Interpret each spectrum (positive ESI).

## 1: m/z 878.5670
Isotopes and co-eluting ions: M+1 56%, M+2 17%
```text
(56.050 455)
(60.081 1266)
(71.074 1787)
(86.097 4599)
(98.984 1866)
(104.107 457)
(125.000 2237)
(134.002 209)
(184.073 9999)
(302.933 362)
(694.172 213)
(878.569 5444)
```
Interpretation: Fragments are those of a phosphatidylcholine. Mass fits PC 44:12, C52H80NO8P, as [M+H]+. Sum composition; the individual chains are not resolved. RT 2.7 min.
Annotated peaks: 878.569 = C52H81NO8P+ precursor | 184.073 = C5H15NO4P+ | 125.000 = C2H6O4P+ | 104.107 = C5H14NO+ | 98.984 = H4O4P+ | 86.097 = C5H12N+ | 60.081 = C3H10N+ | 56.050 = C3H6N+

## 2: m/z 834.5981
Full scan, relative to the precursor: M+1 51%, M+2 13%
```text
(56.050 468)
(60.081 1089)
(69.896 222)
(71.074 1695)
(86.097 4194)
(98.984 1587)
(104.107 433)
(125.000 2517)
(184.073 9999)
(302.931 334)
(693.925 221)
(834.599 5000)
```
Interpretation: Level 3: PC 40:6 | C48H84NO8P | [M+H]+. RT 2.9 min.
Annotated peaks: 834.599 = C48H85NO8P+ precursor | 184.073 = C5H15NO4P+ | 125.000 = C2H6O4P+ | 104.107 = C5H14NO+ | 98.984 = H4O4P+ | 86.097 = C5H12N+ | 60.081 = C3H10N+ | 56.050 = C3H6N+

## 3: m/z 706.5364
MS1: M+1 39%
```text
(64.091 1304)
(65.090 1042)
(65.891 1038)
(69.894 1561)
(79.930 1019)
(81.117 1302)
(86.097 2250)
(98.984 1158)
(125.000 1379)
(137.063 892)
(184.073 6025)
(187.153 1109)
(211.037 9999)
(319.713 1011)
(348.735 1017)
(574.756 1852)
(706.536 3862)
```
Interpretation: Lipid: PC 30:0 (C38H76NO8P, [M+H]+). Only the total of carbons and double bonds is known. RT 2.9 min.
Annotated peaks: 706.536 = C38H77NO8P+ precursor | 211.037 = C6H12O6P+ | 184.073 = C5H15NO4P+ | 125.000 = C2H6O4P+ | 98.984 = H4O4P+ | 86.097 = C5H12N+

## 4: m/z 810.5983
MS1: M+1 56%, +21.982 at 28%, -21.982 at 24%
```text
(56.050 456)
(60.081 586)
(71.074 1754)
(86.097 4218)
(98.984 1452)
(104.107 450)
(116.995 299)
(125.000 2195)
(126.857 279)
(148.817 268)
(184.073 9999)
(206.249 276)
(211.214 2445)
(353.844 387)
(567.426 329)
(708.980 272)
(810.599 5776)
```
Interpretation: Level 3: PC 38:4 | C46H84NO8P | [M+H]+. Sum composition; the individual chains are not resolved. RT 2.9 min.
Annotated peaks: 810.599 = C46H85NO8P+ precursor | 184.073 = C5H15NO4P+ | 125.000 = C2H6O4P+ | 104.107 = C5H14NO+ | 98.984 = H4O4P+ | 86.097 = C5H12N+ | 60.081 = C3H10N+ | 56.050 = C3H6N+

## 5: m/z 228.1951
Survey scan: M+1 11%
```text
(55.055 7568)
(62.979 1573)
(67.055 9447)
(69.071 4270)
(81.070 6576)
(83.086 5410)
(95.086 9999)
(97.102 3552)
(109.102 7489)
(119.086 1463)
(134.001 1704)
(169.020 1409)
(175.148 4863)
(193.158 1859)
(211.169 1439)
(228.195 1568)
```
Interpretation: The ion is C13H26NO2+. (p = 1.00). RT 3.0 min.
Annotated peaks: 228.195 = C13H26NO2+ precursor | 211.169 = C13H23O2+ | 193.158 = C13H21O+ | 175.148 = C13H19+ | 119.086 = C9H11+ | 109.102 = C8H13+ | 97.102 = C7H13+ | 95.086 = C7H11+ | 83.086 = C6H11+ | 81.070 = C6H9+ | 69.071 = C5H9+ | 67.055 = C5H7+ | 55.055 = C4H7+

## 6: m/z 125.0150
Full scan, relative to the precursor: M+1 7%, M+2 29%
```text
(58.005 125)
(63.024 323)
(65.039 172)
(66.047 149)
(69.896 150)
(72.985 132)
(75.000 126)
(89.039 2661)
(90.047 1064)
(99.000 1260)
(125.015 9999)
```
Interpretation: The ion is C7H6Cl+. (p = 0.99). RT 3.1 min.
Annotated peaks: 125.015 = C7H6Cl+ precursor | 99.000 = C5H4Cl+ | 90.047 = C7H6+• | 89.039 = C7H5+ | 75.000 = C3H4Cl+ | 72.985 = C3H2Cl+ | 65.039 = C5H5+ | 63.024 = C5H3+

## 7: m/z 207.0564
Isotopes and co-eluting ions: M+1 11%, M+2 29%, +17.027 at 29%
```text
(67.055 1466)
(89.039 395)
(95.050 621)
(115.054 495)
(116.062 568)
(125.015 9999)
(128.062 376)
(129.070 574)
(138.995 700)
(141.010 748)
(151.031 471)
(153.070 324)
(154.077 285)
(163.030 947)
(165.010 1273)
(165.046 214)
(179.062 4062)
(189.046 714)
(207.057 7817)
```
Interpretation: The ion is C12H12ClO+. Possibly formed in the source. (p = 0.99). RT 3.1 min.
Annotated peaks: 207.057 = C12H12ClO+ precursor | 189.046 = C12H10Cl+ | 179.062 = C11H12Cl+ | 165.010 = C9H6ClO+ | 163.030 = C10H8Cl+ | 151.031 = C9H8Cl+ | 141.010 = C7H6ClO+ | 138.995 = C7H4ClO+ | 129.070 = C10H9+ | 125.015 = C7H6Cl+ | 115.054 = C9H7+ | 95.050 = C6H7O+ | 67.055 = C5H7+

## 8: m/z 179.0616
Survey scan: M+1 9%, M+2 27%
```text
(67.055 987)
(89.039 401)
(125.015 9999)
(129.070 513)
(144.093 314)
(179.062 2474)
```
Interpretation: The ion is C11H12Cl+. Class: Benzene and substituted derivatives. (p = 0.99). RT 3.1 min.
Annotated peaks: 179.062 = C11H12Cl+ precursor | 129.070 = C10H9+ | 125.015 = C7H6Cl+ | 89.039 = C7H5+ | 67.055 = C5H7+

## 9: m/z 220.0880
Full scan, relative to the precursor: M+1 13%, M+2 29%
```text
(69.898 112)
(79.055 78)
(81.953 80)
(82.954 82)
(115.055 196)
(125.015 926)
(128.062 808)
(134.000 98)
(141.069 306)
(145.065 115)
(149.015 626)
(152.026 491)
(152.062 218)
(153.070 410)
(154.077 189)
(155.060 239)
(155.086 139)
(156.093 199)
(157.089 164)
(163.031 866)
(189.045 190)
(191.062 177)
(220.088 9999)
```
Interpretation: The ion is C13H15ClN+. Class: Benzene and substituted derivatives. (p = 0.98). RT 3.1 min.
Annotated peaks: 220.088 = C13H15ClN+ precursor | 191.062 = C12H12Cl+ | 163.031 = C10H8Cl+ | 157.089 = C11H11N+• | 156.093 = C12H12+• | 155.086 = C12H11+ | 154.077 = C12H10+• | 152.026 = C8H7ClN+ | 149.015 = C9H6Cl+ | 141.069 = C11H9+ | 128.062 = C10H8+• | 125.015 = C7H6Cl+ | 115.055 = C9H7+ | 79.055 = C6H7+

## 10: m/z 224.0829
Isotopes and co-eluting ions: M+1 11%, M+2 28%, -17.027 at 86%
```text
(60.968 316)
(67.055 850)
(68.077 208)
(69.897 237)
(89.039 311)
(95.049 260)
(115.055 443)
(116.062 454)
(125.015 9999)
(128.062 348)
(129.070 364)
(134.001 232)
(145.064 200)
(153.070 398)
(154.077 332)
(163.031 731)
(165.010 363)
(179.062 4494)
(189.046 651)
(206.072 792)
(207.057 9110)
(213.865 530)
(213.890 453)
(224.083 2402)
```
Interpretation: The ion is C12H15ClNO+. Class: Benzene and substituted derivatives. (p = 1.00). RT 3.1 min.
Annotated peaks: 224.083 = C12H15ClNO+ precursor | 207.057 = C12H12ClO+ | 189.046 = C12H10Cl+ | 179.062 = C11H12Cl+ | 163.031 = C10H8Cl+ | 125.015 = C7H6Cl+ | 115.055 = C9H7+ | 67.055 = C5H7+

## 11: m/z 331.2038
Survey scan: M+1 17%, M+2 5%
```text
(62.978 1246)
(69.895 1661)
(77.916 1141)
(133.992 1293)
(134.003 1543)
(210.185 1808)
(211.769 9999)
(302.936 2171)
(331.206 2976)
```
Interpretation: Not annotated. RT 3.2 min.

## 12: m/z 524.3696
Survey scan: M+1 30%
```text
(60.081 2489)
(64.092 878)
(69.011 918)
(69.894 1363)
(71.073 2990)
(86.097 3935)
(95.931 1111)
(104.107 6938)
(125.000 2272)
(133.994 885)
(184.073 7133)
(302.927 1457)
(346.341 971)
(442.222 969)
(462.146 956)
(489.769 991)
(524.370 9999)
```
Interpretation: Level 3: LPC 18:0 | C26H54NO7P | [M+H]+. RT 3.2 min.
Annotated peaks: 524.370 = C26H55NO7P+ precursor | 184.073 = C5H15NO4P+ | 125.000 = C2H6O4P+ | 104.107 = C5H14NO+ | 86.097 = C5H12N+ | 60.081 = C3H10N+

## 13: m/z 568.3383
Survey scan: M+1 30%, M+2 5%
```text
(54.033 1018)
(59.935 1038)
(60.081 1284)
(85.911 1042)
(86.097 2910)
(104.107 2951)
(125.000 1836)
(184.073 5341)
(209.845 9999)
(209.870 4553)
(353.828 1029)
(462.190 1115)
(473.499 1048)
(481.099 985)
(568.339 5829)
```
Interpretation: Level 3: LPC 22:6 | C30H50NO7P | [M+H]+. RT 3.3 min.
Annotated peaks: 568.339 = C30H51NO7P+ precursor | 184.073 = C5H15NO4P+ | 125.000 = C2H6O4P+ | 104.107 = C5H14NO+ | 86.097 = C5H12N+ | 60.081 = C3H10N+ | 54.033 = C3H4N+

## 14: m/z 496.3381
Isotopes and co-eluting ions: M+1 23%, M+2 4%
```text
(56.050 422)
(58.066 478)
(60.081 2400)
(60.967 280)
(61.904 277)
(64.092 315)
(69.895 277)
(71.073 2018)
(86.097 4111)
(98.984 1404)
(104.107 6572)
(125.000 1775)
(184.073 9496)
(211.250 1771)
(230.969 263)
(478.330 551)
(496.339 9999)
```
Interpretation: Lipid: LPC 16:0 (C24H50NO7P, [M+H]+). RT 3.3 min.
Annotated peaks: 496.339 = C24H51NO7P+ precursor | 478.330 = C24H49NO6P+ | 184.073 = C5H15NO4P+ | 125.000 = C2H6O4P+ | 104.107 = C5H14NO+ | 98.984 = H4O4P+ | 86.097 = C5H12N+ | 60.081 = C3H10N+ | 58.066 = C3H8N+ | 56.050 = C3H6N+

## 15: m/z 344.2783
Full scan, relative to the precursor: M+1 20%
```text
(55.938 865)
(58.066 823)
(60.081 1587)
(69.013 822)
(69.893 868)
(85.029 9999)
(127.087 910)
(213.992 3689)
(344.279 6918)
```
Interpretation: The ion is C19H38NO4+. Class: Fatty Acyls. (p = 1.00). RT 3.3 min.
Annotated peaks: 344.279 = C19H38NO4+ precursor | 85.029 = C4H5O2+ | 60.081 = C3H10N+ | 58.066 = C3H8N+

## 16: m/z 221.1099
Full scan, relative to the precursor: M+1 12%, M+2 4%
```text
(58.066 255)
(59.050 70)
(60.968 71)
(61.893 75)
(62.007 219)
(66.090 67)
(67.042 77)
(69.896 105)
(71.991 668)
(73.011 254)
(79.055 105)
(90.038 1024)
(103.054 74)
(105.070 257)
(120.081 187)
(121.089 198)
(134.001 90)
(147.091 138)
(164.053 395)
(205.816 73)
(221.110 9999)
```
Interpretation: [M+H]+ of C12H16N2S: Xylazine, Cc1cccc(C)c1NC1=NCCCS1. Class: Benzene and substituted derivatives. (p = 0.98). RT 3.4 min.
Annotated peaks: 221.110 = C12H17N2S+ precursor | 164.053 = C9H10NS+ | 147.091 = C9H11N2+ | 121.089 = C8H11N+• | 120.081 = C8H10N+ from *Nc1c(C)cccc1C | 105.070 = C8H9+ from *c1c(C)cccc1C | 103.054 = C8H7+ | 90.038 = C3H8NS+ | 79.055 = C6H7+ | 73.011 = C3H5S+ | 71.991 = C2H2NS+ | 62.007 = CH4NS+ | 58.066 = C3H8N+
Structure candidates for C12H16N2S [M+H]+, most likely first: 0.98 Xylazine, Cc1cccc(C)c1NC1=NCCCS1 | 0.02 other

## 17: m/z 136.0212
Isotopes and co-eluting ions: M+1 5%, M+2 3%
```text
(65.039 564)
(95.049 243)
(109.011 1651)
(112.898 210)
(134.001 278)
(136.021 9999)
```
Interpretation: The ion is C7H6NS+. Class: Benzothiazoles. (p = 0.95). RT 3.6 min.
Annotated peaks: 136.021 = C7H6NS+ precursor | 109.011 = C6H5S+ | 65.039 = C5H5+

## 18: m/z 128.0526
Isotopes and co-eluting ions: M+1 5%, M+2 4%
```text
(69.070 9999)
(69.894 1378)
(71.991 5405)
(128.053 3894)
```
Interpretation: The ion is C6H10NS+. (p = 0.96). RT 4.1 min.
Annotated peaks: 128.053 = C6H10NS+ precursor | 71.991 = C2H2NS+ | 69.070 = C5H9+
Structure candidates for C6H9NS [M+H]+, most likely first: 0.41 4-Pentenyl isothiocyanate, C=CCCCN=C=S | 0.19 1-isothiocyanato-3-methylbut-2-ene, CC(C)=CCN=C=S | 0.05 2-butyliminoethenethione, CCCCN=C=C=S | 0.05 C=CC(C)CN=C=S | 0.30 other

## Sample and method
Source: Mus musculus
Instrument: Thermo Q Exactive Orbitrap
Preparation in this study: Retinas extracted in 80% methanol with isotope-labelled amino acid standards, bead homogenized, dried, reconstituted in water. Z-HILIC/pHILIC column, pH 9 gradient, Q Exactive Orbitrap with polarity switching.
Time: postnatal day 17
Health: oxygen-induced retinopathy
Material: retina
Strain: C57BL/6J
Dose: 0.6 ug/g body weight
Treatment: L-serine
Data set: Exogenous L-serine supply protects against retinopathy of prematurity in a murine model
